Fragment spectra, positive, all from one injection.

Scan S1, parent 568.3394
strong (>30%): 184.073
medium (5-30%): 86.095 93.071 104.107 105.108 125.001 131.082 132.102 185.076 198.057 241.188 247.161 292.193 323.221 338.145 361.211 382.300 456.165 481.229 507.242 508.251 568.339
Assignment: LPC 22:6, C30H50NO7P, [M+H]+; lysophosphatidylcholine by its class-specific fragments. Retention time: 397 s.

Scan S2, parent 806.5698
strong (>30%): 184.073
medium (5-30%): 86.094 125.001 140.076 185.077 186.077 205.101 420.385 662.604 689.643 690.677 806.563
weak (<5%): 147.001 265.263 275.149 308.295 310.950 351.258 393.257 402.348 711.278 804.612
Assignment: Fragment formulas: 205.101 C16H13+, 184.073 C5H15NO4P+. phosphatidylcholine; PC 38:6; C46H80NO8P; [M+H]+. Only the total of carbons and double bonds is known. Retention time: 514 s.

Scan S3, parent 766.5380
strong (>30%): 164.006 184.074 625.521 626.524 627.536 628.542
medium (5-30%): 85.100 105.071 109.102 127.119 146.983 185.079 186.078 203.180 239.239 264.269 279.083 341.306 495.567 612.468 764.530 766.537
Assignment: Main product ions: 627.536 C41H71O4+, 626.524 C37H73NO4P+, 625.521 C41H69O4+, 184.074 C5H15NO4P+. The ion is C43H77NO8P+. Class: Glycerophospholipids. Retention time: 601 s.

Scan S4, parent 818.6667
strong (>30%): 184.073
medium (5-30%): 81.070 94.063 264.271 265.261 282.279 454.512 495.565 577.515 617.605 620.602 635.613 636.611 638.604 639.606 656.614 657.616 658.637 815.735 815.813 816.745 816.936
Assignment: Fragments: 657.616 C44H81O3+, 638.604 C40H80NO4+, 617.605 C45H77+, 282.279 C18H36NO+, 184.073 C5H15NO4P+, 81.070 C6H9+. Fragments are those of a phosphatidylcholine. Mass fits PC 38:0, C46H92NO8P, as [M+H]+. Retention time: 701 s.

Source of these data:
Organism listed for the study: Pseudomonas aeruginosa group
MS platform: maXis
Study design: Sputum samples from people with cystic fibrosis, healthy controls and a control group were grown in artificial media mimicking the CF lung at different pH values. The design tests how medium pH affects the metabolome of the resulting cultures. Raw sputum samples are also included.
Setting: pH 7.5
Material: sputum culture in artificial CF medium
Project: WinCF pH Experiments
Accession: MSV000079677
